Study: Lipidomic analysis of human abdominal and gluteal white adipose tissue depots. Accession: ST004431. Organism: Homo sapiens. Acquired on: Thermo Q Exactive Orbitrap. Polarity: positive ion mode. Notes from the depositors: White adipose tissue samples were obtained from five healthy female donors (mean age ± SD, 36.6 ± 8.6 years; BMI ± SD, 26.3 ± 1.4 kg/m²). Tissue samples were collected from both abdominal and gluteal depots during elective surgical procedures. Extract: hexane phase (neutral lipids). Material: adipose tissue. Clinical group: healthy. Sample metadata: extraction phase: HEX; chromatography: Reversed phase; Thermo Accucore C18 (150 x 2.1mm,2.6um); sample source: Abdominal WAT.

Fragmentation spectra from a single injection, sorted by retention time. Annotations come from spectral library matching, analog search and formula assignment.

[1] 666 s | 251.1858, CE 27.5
strong [over 50%]: [59.050 [C3H7O+ (loss of C9H20O4)]	98.985]
medium [15 to 50%]: [89.060 [C4H9O2+ (loss of C8H18O3)]	101.097 [C6H13O+ (loss of C6H14O4)]	117.091 [C6H13O2+ (loss of C6H14O3)]	153.070	159.042]
weak [up to 15%]: [57.071 [C4H9+ (loss of C8H18O5)]	80.949	81.071 [C6H9+ (loss of C6H18O5)]	83.086 [C6H11+ (loss of C6H16O5)]	95.050 [C6H7O+ (loss of C6H20O4)]	95.086 [C7H11+ (loss of C5H16O5)]	107.967	133.086 [C6H13O3+ (loss of C6H14O2)]	149.118 [C7H17O3+ (loss of C5H10O2)]	233.037	233.191]
Which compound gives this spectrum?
Ion C12H27O5+, likely [M+H]+ of C12H26O5; structure open.

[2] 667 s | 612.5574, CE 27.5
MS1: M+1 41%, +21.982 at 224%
strong [over 50%]: [91.058	313.274	339.290 [C21H39O3+]	577.520 [C37H69O4+ (loss of H2O + NH3)]]
medium [15 to 50%]: [57.071 [C4H9+]	67.055 [C5H7+]	69.071 [C5H9+]	71.086 [C5H11+]	81.071 [C6H9+]	83.086 [C6H11+]	85.102 [C6H13+]	89.060	95.086 [C7H11+]	97.102 [C7H13+]	109.102 [C8H13+]	299.062	355.071	357.068]
Best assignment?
Fragments are those of a diacylglycerol. Mass fits DG 16:0_18:1, C37H70O5, as [M+NH4]+.

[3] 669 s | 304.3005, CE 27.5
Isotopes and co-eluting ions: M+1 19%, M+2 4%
strong [over 50%]: [304.300 [C21H38N+ precursor]]
medium [15 to 50%]: [91.055 [C7H7+]	212.238 [C14H30N+ (loss of C7H8)]]
weak [up to 15%]: [58.066 [C3H8N+]	82.946	90.977	96.965	111.117 [C8H15+ (loss of C13H23N)]	164.921	182.118]
Best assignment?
Benzododecinium, CCCCCCCCCCCC[N+](C)(C)Cc1ccccc1 or a close isomer (C21H38N, [M]+). Class: Benzene and substituted derivatives.
Structure candidates for C21H38N [M]+, most likely first: Benzododecinium, CCCCCCCCCCCC[N+](C)(C)Cc1ccccc1: 0.99 | other: 0.01

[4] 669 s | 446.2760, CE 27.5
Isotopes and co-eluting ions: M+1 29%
strong [over 50%]: [83.086 [C6H11+]	129.055 [C6H9O3+]	147.065 [C6H11O4+]	201.113 [C10H17O4+]	211.133 [C12H19O3+]	229.144 [C12H21O4+]]
medium [15 to 50%]: [55.055 [C4H7+]	71.050 [C4H7O+]	101.060 [C5H9O2+]	111.045 [C6H7O2+]	141.091 [C8H13O2+]	171.102 [C9H15O3+]	183.102 [C10H15O3+]	283.191 [C16H27O4+ (loss of C6H13NO4)]]
weak [up to 15%]: [96.963	271.191 [C15H27O4+ (loss of C7H13NO4)]	339.181	429.248]
Best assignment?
Ion C22H40NO8+, likely [M+NH4]+ of C22H36O8; structure open.
Structure candidates for C22H36O8 [M+NH4]+, most likely first: O=C1CCCCC(=O)OCCCCOC(=O)CCCCC(=O)OCCCCCCO1 (in silico): 0.09 | CC1(C)COC(=O)CCCCC(=O)OCC(C)(C)COC(=O)CCCCC(=O)OC1: 0.04 | O=C1CCCCCCC(=O)OCCCCOC(=O)CCCCC(=O)OCCCCO1 (in silico): 0.03 | other: 0.84

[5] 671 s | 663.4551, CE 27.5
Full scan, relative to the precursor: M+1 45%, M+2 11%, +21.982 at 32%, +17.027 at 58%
strong [over 50%]: [495.267 [C30H40O4P+ (loss of C12H24)]]
medium [15 to 50%]: [439.204 [C26H32O4P+]	551.330 [C34H48O4P+ (loss of C8H16)]]
weak [up to 15%]: [55.030	57.071	383.141 [C22H24O4P+]	555.325	607.392 [C38H56O4P+ (loss of C4H8)]	611.387]
Annotation?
[M+H]+, C42H63O4P, CC(C)(C)c1ccc(OP(=O)(Oc2ccc(C(C)(C)C)cc2C(C)(C)C)Oc2ccc(C(C)(C)C)cc2C(C)(C)C)c(C(C)(C)C)c1, Tris(2,4-di-tert-butylphenyl)phosphate [level 2]. Belongs to Organic acids and derivatives > Organic phosphoric acids and derivatives.

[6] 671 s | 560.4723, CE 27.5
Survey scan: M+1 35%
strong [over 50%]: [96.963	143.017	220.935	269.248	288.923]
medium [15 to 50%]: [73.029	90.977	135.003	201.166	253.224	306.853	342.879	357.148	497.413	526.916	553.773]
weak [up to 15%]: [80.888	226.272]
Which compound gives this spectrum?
No annotation.

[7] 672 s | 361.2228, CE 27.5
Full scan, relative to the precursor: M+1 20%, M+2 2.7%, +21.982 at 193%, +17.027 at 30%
strong [over 50%]: [129.019 [C5H5O4+]]
medium [15 to 50%]: [185.081 [C9H13O4+ (loss of C9H20O3)]]
weak [up to 15%]: [157.013 [C6H5O5+]	245.139]
Which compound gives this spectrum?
Putatively Tributyl citrate (C18H32O7, [M+H]+): CCCCOC(=O)CC(O)(CC(=O)OCCCC)C(=O)OCCCC. Belongs to Organic acids and derivatives > Carboxylic acids and derivatives.

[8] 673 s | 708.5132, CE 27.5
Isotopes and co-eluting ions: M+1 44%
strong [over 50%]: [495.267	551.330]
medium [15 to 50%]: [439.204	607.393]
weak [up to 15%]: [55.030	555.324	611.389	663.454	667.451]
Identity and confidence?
Unassigned.
